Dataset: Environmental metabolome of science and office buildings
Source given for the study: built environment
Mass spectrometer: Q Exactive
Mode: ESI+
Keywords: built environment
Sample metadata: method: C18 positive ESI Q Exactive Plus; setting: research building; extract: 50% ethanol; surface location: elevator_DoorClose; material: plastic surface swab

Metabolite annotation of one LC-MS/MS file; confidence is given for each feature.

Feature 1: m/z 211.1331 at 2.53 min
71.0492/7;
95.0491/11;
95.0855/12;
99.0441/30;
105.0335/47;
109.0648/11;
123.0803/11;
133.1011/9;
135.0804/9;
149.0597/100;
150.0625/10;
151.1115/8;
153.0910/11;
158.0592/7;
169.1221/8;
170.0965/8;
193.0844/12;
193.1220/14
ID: Composition C12H19O3+; not identified further.
Annotated peaks: 71.0492 C4H7O+; 95.0491 C6H7O+; 95.0855 C7H11+; 99.0441 C5H7O2+; 105.0335 C7H5O+; 109.0648 C7H9O+; 123.0803 C8H11O+ loss of C4H8O2; 133.1011 C10H13+ loss of C2H6O3; 135.0804 C9H11O+ loss of C3H8O2; 149.0597 C9H9O2+ loss of C3H10O; 151.1115 C10H15O+ loss of C2H4O2; 153.0910 C9H13O2+ loss of C3H6O; 169.1221 C10H17O2+ loss of C2H2O; 193.1220 C12H17O2+ loss of H2O

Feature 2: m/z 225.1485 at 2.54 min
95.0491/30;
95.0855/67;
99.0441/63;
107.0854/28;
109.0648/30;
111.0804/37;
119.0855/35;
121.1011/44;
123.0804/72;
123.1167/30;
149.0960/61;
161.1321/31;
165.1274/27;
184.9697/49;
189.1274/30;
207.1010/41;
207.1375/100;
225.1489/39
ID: Composition C13H21O3+; not identified further.
Annotated peaks: 95.0491 C6H7O+; 95.0855 C7H11+; 99.0441 C5H7O2+; 107.0854 C8H11+; 109.0648 C7H9O+; 111.0804 C7H11O+; 119.0855 C9H11+; 121.1011 C9H13+; 123.0804 C8H11O+; 123.1167 C9H15+; 149.0960 C10H13O+ loss of C3H8O2; 161.1321 C12H17+ loss of CH2O2 + H2O; 165.1274 C11H17O+ loss of C2H4O2; 189.1274 C13H17O+ loss of 2 H2O; 207.1375 C13H19O2+ loss of H2O; 225.1489 C13H21O3+ precursor

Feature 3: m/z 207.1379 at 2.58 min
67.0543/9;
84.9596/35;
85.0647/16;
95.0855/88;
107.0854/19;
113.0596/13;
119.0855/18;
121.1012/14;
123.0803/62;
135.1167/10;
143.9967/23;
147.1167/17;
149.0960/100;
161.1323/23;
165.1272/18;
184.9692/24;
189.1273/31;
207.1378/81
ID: Composition C13H19O2+; not identified further.
Annotated peaks: 67.0543 C5H7+; 85.0647 C5H9O+; 95.0855 C7H11+; 107.0854 C8H11+; 113.0596 C6H9O2+ loss of C7H10; 119.0855 C9H11+ loss of C4H8O2; 121.1012 C9H13+ loss of C4H6O2; 123.0803 C8H11O+ loss of C5H8O; 135.1167 C10H15+ loss of C3H4O2; 147.1167 C11H15+ loss of C2H4O2; 149.0960 C10H13O+ loss of C3H6O; 161.1323 C12H17+ loss of CH2O2; 165.1272 C11H17O+ loss of C2H2O; 189.1273 C13H17O+ loss of H2O; 207.1378 C13H19O2+ precursor

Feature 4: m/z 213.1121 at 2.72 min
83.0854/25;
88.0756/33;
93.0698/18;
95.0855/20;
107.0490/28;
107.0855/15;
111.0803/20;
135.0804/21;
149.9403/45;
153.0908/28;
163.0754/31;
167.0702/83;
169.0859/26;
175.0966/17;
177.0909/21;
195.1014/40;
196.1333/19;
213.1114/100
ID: Ion C11H17O4+, likely [M+H]+ of C11H16O4; structure open.
Annotated peaks: 83.0854 C6H11+; 93.0698 C7H9+; 95.0855 C7H11+; 107.0490 C7H7O+; 107.0855 C8H11+; 111.0803 C7H11O+; 135.0804 C9H11O+ loss of C2H6O3; 153.0908 C9H13O2+ loss of C2H4O2; 163.0754 C10H11O2+ loss of CH6O2; 167.0702 C9H11O3+ loss of C2H6O; 169.0859 C9H13O3+ loss of C2H4O; 175.0966 C8H15O4+ loss of C3H2; 177.0909 C11H13O2+ loss of 2 H2O; 195.1014 C11H15O3+ loss of H2O; 213.1114 C11H17O4+ precursor

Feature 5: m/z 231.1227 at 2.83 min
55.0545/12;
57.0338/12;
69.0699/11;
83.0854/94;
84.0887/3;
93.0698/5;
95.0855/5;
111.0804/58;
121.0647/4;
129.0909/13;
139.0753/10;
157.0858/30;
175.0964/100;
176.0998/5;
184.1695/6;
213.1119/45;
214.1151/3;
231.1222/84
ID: Composition C11H19O5+; not identified further.
Annotated peaks: 55.0545 C4H7+; 57.0338 C3H5O+; 69.0699 C5H9+; 83.0854 C6H11+; 93.0698 C7H9+; 95.0855 C7H11+; 111.0804 C7H11O+; 121.0647 C8H9O+; 129.0909 C7H13O2+; 139.0753 C8H11O2+ loss of C3H8O3; 157.0858 C8H13O3+ loss of C3H6O2; 175.0964 C8H15O4+ loss of C3H4O; 213.1119 C11H17O4+ loss of H2O; 231.1222 C11H19O5+ precursor

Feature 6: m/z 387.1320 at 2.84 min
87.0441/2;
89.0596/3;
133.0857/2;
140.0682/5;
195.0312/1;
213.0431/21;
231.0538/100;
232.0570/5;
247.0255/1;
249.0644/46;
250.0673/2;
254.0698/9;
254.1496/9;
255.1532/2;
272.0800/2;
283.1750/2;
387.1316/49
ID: Not annotated.

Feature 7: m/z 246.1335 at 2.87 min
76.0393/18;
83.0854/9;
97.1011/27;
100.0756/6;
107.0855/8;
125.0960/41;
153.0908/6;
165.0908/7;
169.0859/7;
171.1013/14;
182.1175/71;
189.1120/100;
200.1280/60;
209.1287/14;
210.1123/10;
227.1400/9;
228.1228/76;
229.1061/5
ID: Level 3: related to the [M+H]+ ion of Suberyl glycine, O=C(O)CCCCCCC(=O)NCC(=O)O, with +CH2 (+14.0157 Da). So [M+H]+ of C11H19NO5. Likely change: one more CH2 (methylated form or homolog). Treat the relationship as a lead only.
Annotated peaks: 76.0393 C2H6NO2+; 83.0854 C6H11+; 97.1011 C7H13+; 107.0855 C8H11+; 125.0960 C8H13O+; 153.0908 C9H13O2+ loss of C2H7NO3; 165.0908 C10H13O2+ loss of CH7NO3; 171.1013 C9H15O3+ loss of C2H5NO2; 182.1175 C10H16NO2+ loss of CH2O2 + H2O; 189.1120 C9H17O4+ loss of C2H3NO; 200.1280 C10H18NO3+ loss of CH2O2; 210.1123 C11H16NO3+ loss of 2 H2O; 228.1228 C11H18NO4+ loss of H2O

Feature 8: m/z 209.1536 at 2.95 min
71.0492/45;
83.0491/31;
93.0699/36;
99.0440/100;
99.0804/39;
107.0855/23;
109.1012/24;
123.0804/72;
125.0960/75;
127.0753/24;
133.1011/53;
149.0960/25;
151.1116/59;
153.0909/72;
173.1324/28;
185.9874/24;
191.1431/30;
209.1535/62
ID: Composition C13H21O2+; not identified further.
Annotated peaks: 71.0492 C4H7O+; 83.0491 C5H7O+; 93.0699 C7H9+; 99.0440 C5H7O2+; 99.0804 C6H11O+; 107.0855 C8H11+; 109.1012 C8H13+; 123.0804 C8H11O+ loss of C5H10O; 125.0960 C8H13O+ loss of C5H8O; 127.0753 C7H11O2+ loss of C6H10; 133.1011 C10H13+ loss of C3H8O2; 149.0960 C10H13O+ loss of C3H8O; 151.1116 C10H15O+ loss of C3H6O; 153.0909 C9H13O2+ loss of C4H8; 173.1324 C13H17+ loss of 2 H2O; 191.1431 C13H19O+ loss of H2O; 209.1535 C13H21O2+ precursor

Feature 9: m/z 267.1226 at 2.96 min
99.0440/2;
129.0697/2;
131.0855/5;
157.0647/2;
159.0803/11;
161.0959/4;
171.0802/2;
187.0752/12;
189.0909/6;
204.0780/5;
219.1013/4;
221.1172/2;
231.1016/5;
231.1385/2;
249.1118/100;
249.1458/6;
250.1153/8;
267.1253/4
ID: Ion C14H19O5+, likely [M+H]+ of C14H18O5; structure open.
Annotated peaks: 131.0855 C10H11+; 159.0803 C11H11O+; 161.0959 C11H13O+; 187.0752 C12H11O2+ loss of C2H8O3; 189.0909 C12H13O2+ loss of C2H6O3; 219.1013 C13H15O3+ loss of CH4O2; 231.1016 C14H15O3+ loss of 2 H2O; 249.1118 C14H17O4+ loss of H2O; 267.1253 C14H19O5+ precursor

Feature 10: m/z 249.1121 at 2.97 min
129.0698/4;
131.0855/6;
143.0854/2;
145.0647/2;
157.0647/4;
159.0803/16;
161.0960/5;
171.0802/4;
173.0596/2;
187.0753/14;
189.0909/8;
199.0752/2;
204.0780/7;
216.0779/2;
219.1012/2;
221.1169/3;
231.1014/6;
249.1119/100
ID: Composition C14H17O4+; not identified further.
Annotated peaks: 129.0698 C10H9+; 131.0855 C10H11+; 143.0854 C11H11+; 145.0647 C10H9O+; 157.0647 C11H9O+ loss of C3H8O3; 159.0803 C11H11O+ loss of C3H6O3; 161.0960 C11H13O+ loss of C3H4O3; 171.0802 C12H11O+ loss of C2H6O3; 173.0596 C11H9O2+ loss of C3H8O2; 187.0753 C12H11O2+ loss of C2H6O2; 189.0909 C12H13O2+ loss of C2H4O2; 199.0752 C13H11O2+ loss of CH6O2; 204.0780 C12H12O3+•; 216.0779 C13H12O3+•; 219.1012 C13H15O3+ loss of CH2O; 221.1169 C13H17O3+ loss of CO; 231.1014 C14H15O3+ loss of H2O; 249.1119 C14H17O4+ precursor

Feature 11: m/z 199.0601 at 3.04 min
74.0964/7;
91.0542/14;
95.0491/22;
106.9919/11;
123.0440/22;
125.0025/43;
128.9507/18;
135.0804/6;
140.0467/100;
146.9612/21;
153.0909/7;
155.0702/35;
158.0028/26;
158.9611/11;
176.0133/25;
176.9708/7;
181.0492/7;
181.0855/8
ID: Ion C9H11O5+, likely [M+H]+ of C9H10O5; structure open. Class: Benzene and substituted derivatives.
Possible structures for C9H10O5 [M+H]+ (probability): Syringic acid, COc1cc(C(=O)O)cc(OC)c1O (30%); 3-Hydroxy-4,5-dimethoxybenzoic acid, COc1cc(C(=O)O)cc(O)c1OC (24%); something else (46%)
Annotated peaks: 91.0542 C7H7+; 95.0491 C6H7O+; 123.0440 C7H7O2+ loss of C2H4O3; 140.0467 C7H8O3+•; 155.0702 C8H11O3+ loss of CO2; 181.0492 C9H9O4+ loss of H2O

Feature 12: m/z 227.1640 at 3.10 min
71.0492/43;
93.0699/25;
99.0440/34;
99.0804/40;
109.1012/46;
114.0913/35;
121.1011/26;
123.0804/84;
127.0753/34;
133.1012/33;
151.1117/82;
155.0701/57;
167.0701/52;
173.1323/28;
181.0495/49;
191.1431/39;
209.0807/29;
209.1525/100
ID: Ion C13H23O3+, likely [M+H]+ of C13H22O3; structure open.
Annotated peaks: 71.0492 C4H7O+; 93.0699 C7H9+; 99.0440 C5H7O2+; 99.0804 C6H11O+; 109.1012 C8H13+; 121.1011 C9H13+; 123.0804 C8H11O+; 127.0753 C7H11O2+; 133.1012 C10H13+ loss of C3H10O3; 151.1117 C10H15O+ loss of C3H8O2; 155.0701 C8H11O3+ loss of C5H12; 173.1323 C13H17+ loss of 3 H2O; 191.1431 C13H19O+ loss of 2 H2O; 209.1525 C13H21O2+ loss of H2O

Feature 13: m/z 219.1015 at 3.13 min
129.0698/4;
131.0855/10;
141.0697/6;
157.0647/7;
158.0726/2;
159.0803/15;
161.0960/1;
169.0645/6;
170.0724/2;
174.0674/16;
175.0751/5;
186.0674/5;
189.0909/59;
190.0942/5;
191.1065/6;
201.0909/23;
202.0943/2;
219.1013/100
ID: Composition C13H15O3+; not identified further.
Annotated peaks: 129.0698 C10H9+ loss of C3H6O3; 131.0855 C10H11+ loss of C3H4O3; 141.0697 C11H9+ loss of C2H6O3; 157.0647 C11H9O+ loss of C2H6O2; 159.0803 C11H11O+ loss of C2H4O2; 169.0645 C12H9O+ loss of CH6O2; 174.0674 C11H10O2+•; 175.0751 C11H11O2+ loss of C2H4O; 189.0909 C12H13O2+ loss of CH2O; 191.1065 C12H15O2+ loss of CO; 201.0909 C13H13O2+ loss of H2O; 219.1013 C13H15O3+ precursor

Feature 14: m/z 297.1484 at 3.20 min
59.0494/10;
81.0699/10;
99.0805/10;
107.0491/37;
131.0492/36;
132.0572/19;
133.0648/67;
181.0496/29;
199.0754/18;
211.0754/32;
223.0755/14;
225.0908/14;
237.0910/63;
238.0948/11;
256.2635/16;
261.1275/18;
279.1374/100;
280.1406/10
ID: Composition C19H21O3+; not identified further.
Annotated peaks: 59.0494 C3H7O+; 81.0699 C6H9+; 99.0805 C6H11O+; 107.0491 C7H7O+; 131.0492 C9H7O+; 132.0572 C9H8O+•; 133.0648 C9H9O+; 199.0754 C13H11O2+ loss of C6H10O; 211.0754 C14H11O2+ loss of C5H10O; 223.0755 C15H11O2+ loss of C4H10O; 225.0908 C15H13O2+ loss of C4H8O; 237.0910 C16H13O2+ loss of C3H8O; 261.1275 C19H17O+ loss of 2 H2O; 279.1374 C19H19O2+ loss of H2O

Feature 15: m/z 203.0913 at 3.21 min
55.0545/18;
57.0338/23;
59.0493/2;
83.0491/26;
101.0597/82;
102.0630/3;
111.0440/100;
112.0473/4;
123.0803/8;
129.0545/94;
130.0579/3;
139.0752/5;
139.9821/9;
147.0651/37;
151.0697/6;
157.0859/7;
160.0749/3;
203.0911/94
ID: Composition C9H15O5+; not identified further.
Annotated peaks: 55.0545 C4H7+; 57.0338 C3H5O+; 83.0491 C5H7O+; 101.0597 C5H9O2+; 111.0440 C6H7O2+ loss of C3H8O3; 123.0803 C8H11O+ loss of CH4O4; 129.0545 C6H9O3+ loss of C3H6O2; 139.0752 C8H11O2+ loss of CH2O2 + H2O; 147.0651 C6H11O4+ loss of C3H4O; 157.0859 C8H13O3+ loss of CH2O2; 203.0911 C9H15O5+ precursor

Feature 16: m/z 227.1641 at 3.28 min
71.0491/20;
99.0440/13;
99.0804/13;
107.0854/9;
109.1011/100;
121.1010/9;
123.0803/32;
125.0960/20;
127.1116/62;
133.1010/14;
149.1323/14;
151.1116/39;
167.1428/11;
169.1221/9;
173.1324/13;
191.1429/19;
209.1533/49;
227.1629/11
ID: Composition C13H23O3+; not identified further.
Annotated peaks: 71.0491 C4H7O+; 99.0440 C5H7O2+; 99.0804 C6H11O+; 107.0854 C8H11+; 109.1011 C8H13+; 121.1010 C9H13+; 123.0803 C8H11O+; 125.0960 C8H13O+; 127.1116 C8H15O+; 133.1010 C10H13+ loss of C3H10O3; 149.1323 C11H17+ loss of C2H6O3; 151.1116 C10H15O+ loss of C3H8O2; 167.1428 C11H19O+ loss of C2H4O2; 169.1221 C10H17O2+ loss of C3H6O; 173.1324 C13H17+ loss of 3 H2O; 191.1429 C13H19O+ loss of 2 H2O; 209.1533 C13H21O2+ loss of H2O; 227.1629 C13H23O3+ precursor

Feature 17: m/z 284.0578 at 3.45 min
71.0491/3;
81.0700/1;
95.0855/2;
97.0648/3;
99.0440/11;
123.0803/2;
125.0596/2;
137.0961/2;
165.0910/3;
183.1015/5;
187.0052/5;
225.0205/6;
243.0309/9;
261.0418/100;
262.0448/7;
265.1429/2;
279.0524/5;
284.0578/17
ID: Unassigned.

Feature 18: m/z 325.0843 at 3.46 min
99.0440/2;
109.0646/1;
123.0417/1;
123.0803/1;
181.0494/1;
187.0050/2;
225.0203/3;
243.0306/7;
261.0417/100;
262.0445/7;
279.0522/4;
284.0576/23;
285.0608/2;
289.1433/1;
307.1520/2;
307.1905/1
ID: Unassigned.

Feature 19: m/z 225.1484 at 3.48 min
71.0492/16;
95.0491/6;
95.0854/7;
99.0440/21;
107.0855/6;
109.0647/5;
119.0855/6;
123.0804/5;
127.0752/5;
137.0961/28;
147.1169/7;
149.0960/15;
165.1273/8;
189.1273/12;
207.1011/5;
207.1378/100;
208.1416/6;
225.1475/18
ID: Ion C13H21O3+, likely [M+H]+ of C13H20O3; structure open.
Annotated peaks: 71.0492 C4H7O+; 95.0491 C6H7O+; 95.0854 C7H11+; 99.0440 C5H7O2+; 107.0855 C8H11+; 109.0647 C7H9O+; 119.0855 C9H11+; 123.0804 C8H11O+; 127.0752 C7H11O2+ loss of C6H10O; 137.0961 C9H13O+ loss of C4H8O2; 147.1169 C11H15+ loss of C2H6O3; 149.0960 C10H13O+ loss of C3H8O2; 165.1273 C11H17O+ loss of C2H4O2; 189.1273 C13H17O+ loss of 2 H2O; 207.1378 C13H19O2+ loss of H2O; 225.1475 C13H21O3+ precursor

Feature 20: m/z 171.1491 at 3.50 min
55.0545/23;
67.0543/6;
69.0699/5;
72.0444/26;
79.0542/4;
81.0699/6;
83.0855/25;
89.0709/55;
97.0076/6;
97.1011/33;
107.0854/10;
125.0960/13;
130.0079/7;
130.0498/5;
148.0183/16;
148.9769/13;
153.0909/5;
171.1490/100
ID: Ion C9H19N2O+, likely [M+H]+ of C9H18N2O; structure open.
Annotated peaks: 55.0545 C4H7+; 67.0543 C5H7+; 69.0699 C5H9+; 72.0444 C3H6NO+ loss of C6H13N; 79.0542 C6H7+ loss of C3H12N2O; 81.0699 C6H9+ loss of C3H10N2O; 83.0855 C6H11+ loss of C3H8N2O; 89.0709 C3H9N2O+ loss of C6H10; 97.1011 C7H13+ loss of C2H6N2O; 107.0854 C8H11+ loss of CH8N2O; 125.0960 C8H13O+ loss of CH6N2; 171.1490 C9H19N2O+ precursor

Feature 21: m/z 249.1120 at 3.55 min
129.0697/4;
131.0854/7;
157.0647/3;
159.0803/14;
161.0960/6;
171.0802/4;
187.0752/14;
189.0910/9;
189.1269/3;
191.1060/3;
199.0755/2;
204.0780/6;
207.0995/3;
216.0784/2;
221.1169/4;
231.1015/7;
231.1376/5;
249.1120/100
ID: Composition C14H17O4+; not identified further.
Annotated peaks: 129.0697 C10H9+; 131.0854 C10H11+; 157.0647 C11H9O+ loss of C3H8O3; 159.0803 C11H11O+ loss of C3H6O3; 161.0960 C11H13O+ loss of C3H4O3; 171.0802 C12H11O+ loss of C2H6O3; 187.0752 C12H11O2+ loss of C2H6O2; 189.0910 C12H13O2+ loss of C2H4O2; 191.1060 C12H15O2+ loss of C2H2O2; 199.0755 C13H11O2+ loss of CH6O2; 204.0780 C12H12O3+•; 216.0784 C13H12O3+•; 221.1169 C13H17O3+ loss of CO; 231.1015 C14H15O3+ loss of H2O; 249.1120 C14H17O4+ precursor

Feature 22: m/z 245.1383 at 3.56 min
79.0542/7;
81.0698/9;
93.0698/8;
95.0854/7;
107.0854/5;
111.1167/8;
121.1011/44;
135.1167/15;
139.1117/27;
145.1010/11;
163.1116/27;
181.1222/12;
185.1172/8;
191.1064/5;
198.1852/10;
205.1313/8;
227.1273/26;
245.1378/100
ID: Ion C12H21O5+, likely [M+H]+ of C12H20O5; structure open.
Possible structures for C12H20O5 [M+H]+ (probability): Pandangolide 1a, CC1CCCCCC(O)C(=O)C(O)CC(=O)O1 (9%); 6-[5-(carboxymethyl)oxolan-2-yl]hexanoic acid, O=C(O)CCCCCC1CCC(CC(=O)O)O1 (5%); O=C(O)CCCCCCCC1OC(=O)CC1O (3%); something else (83%)
Annotated peaks: 79.0542 C6H7+; 81.0698 C6H9+; 93.0698 C7H9+; 95.0854 C7H11+; 107.0854 C8H11+; 111.1167 C8H15+; 121.1011 C9H13+; 135.1167 C10H15+; 139.1117 C9H15O+; 145.1010 C11H13+; 163.1116 C11H15O+ loss of CH6O4; 181.1222 C11H17O2+ loss of CH2O2 + H2O; 185.1172 C10H17O3+ loss of C2H4O2; 191.1064 C12H15O2+ loss of 3 H2O; 227.1273 C12H19O4+ loss of H2O; 245.1378 C12H21O5+ precursor

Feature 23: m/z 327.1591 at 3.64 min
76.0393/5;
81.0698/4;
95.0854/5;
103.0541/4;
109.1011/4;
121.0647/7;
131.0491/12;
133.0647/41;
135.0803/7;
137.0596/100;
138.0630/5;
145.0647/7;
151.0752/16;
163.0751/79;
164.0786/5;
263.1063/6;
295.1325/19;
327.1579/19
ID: Composition C20H23O4+; not identified further.
Possible structures (probability): Secoisolariciresinol, COc1cc(CC(CO)C(CO)Cc2ccc(O)c(OC)c2)ccc1O as [M+H-2H2O]+ (30%); COc1ccc2c(c1)CC(C1COc3ccc(OC)cc3C1)CO2 as [M+H]+ (3%); something else (67%)
Annotated peaks: 95.0854 C7H11+; 121.0647 C8H9O+; 131.0491 C9H7O+; 133.0647 C9H9O+; 135.0803 C9H11O+; 137.0596 C8H9O2+; 145.0647 C10H9O+; 151.0752 C9H11O2+; 163.0751 C10H11O2+; 263.1063 C18H15O2+ loss of C2H8O2; 295.1325 C19H19O3+ loss of CH4O; 327.1579 C20H23O4+ precursor

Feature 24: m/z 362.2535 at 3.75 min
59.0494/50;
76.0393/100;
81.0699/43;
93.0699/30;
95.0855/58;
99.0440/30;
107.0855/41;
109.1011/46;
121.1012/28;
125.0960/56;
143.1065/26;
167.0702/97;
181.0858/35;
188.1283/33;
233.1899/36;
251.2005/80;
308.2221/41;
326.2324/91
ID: Ion C18H36NO6+, likely [M+H]+ of C18H35NO6; structure open. Class: Carboxylic acids and derivatives.
Possible structures for C18H35NO6 [M+H]+ (probability): O=C(O)CNC(=O)CCCCCCCC(O)C(O)CCCCCCO (in silico) (18%); something else (82%)
Annotated peaks: 59.0494 C3H7O+; 76.0393 C2H6NO2+; 81.0699 C6H9+; 93.0699 C7H9+; 95.0855 C7H11+; 99.0440 C5H7O2+; 107.0855 C8H11+; 109.1011 C8H13+; 121.1012 C9H13+; 125.0960 C8H13O+; 143.1065 C8H15O2+; 167.0702 C9H11O3+; 181.0858 C10H13O3+; 188.1283 C9H18NO3+; 233.1899 C16H25O+; 251.2005 C16H27O2+; 308.2221 C18H30NO3+ loss of 3 H2O; 326.2324 C18H32NO4+ loss of 2 H2O

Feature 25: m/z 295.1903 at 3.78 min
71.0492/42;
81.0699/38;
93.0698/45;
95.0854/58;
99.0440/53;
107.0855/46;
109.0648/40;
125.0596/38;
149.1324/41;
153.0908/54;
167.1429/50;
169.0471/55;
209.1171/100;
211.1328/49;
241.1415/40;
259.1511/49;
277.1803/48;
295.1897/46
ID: Composition C17H27O4+; not identified further.
Annotated peaks: 71.0492 C4H7O+; 81.0699 C6H9+; 93.0698 C7H9+; 95.0854 C7H11+; 99.0440 C5H7O2+; 107.0855 C8H11+; 109.0648 C7H9O+; 125.0596 C7H9O2+; 149.1324 C11H17+; 153.0908 C9H13O2+; 167.1429 C11H19O+; 209.1171 C12H17O3+ loss of C5H10O; 211.1328 C12H19O3+ loss of C5H8O; 277.1803 C17H25O3+ loss of H2O; 295.1897 C17H27O4+ precursor

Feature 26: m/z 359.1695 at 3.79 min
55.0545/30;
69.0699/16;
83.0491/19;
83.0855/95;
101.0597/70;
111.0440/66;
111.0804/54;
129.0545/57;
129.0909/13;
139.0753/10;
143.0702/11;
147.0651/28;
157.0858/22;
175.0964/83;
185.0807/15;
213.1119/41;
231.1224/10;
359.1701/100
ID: Best ion formula, uncertain: C17H27O8+.
Annotated peaks: 55.0545 C4H7+; 69.0699 C5H9+; 83.0491 C5H7O+; 83.0855 C6H11+; 101.0597 C5H9O2+; 111.0440 C6H7O2+; 111.0804 C7H11O+; 129.0545 C6H9O3+; 129.0909 C7H13O2+; 139.0753 C8H11O2+; 143.0702 C7H11O3+; 147.0651 C6H11O4+; 157.0858 C8H13O3+; 175.0964 C8H15O4+; 185.0807 C9H13O4+; 213.1119 C11H17O4+; 231.1224 C11H19O5+; 359.1701 C17H27O8+ precursor

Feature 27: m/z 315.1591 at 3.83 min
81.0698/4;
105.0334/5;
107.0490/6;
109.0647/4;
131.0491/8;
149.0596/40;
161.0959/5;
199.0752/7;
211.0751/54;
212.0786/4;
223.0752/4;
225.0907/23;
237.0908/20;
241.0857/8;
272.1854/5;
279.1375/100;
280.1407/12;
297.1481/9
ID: Composition C19H23O4+; not identified further.
Annotated peaks: 105.0334 C7H5O+; 107.0490 C7H7O+; 131.0491 C9H7O+; 149.0596 C9H9O2+; 161.0959 C11H13O+; 199.0752 C13H11O2+; 211.0751 C14H11O2+; 225.0907 C15H13O2+ loss of C4H10O2; 237.0908 C16H13O2+ loss of C3H10O2; 241.0857 C15H13O3+ loss of C4H10O; 279.1375 C19H19O2+ loss of 2 H2O; 297.1481 C19H21O3+ loss of H2O

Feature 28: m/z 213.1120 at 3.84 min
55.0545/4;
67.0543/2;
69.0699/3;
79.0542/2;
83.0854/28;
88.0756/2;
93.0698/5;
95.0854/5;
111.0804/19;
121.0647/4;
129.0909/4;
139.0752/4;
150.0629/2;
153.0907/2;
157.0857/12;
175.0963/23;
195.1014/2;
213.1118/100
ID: Composition C11H17O4+; not identified further.
Annotated peaks: 55.0545 C4H7+; 67.0543 C5H7+; 69.0699 C5H9+; 79.0542 C6H7+; 83.0854 C6H11+; 93.0698 C7H9+; 95.0854 C7H11+; 111.0804 C7H11O+; 121.0647 C8H9O+ loss of C3H8O3; 129.0909 C7H13O2+ loss of C4H4O2; 139.0752 C8H11O2+ loss of C3H6O2; 153.0907 C9H13O2+ loss of C2H4O2; 157.0857 C8H13O3+ loss of C3H4O; 175.0963 C8H15O4+ loss of C3H2; 195.1014 C11H15O3+ loss of H2O; 213.1118 C11H17O4+ precursor

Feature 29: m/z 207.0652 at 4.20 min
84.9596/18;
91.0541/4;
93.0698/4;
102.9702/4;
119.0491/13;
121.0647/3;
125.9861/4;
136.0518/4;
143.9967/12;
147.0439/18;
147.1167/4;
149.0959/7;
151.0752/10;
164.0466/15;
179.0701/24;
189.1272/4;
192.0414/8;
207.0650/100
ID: Ion C11H11O4+, likely [M+H]+ of C11H10O4; structure open.
Annotated peaks: 91.0541 C7H7+; 93.0698 C7H9+; 119.0491 C8H7O+ loss of C3H4O3; 121.0647 C8H9O+ loss of C3H2O3; 136.0518 C8H8O2+•; 147.0439 C9H7O2+ loss of C2H4O2; 151.0752 C9H11O2+ loss of C2O2; 164.0466 C9H8O3+•; 179.0701 C10H11O3+ loss of CO; 192.0414 C10H8O4+•; 207.0650 C11H11O4+ precursor
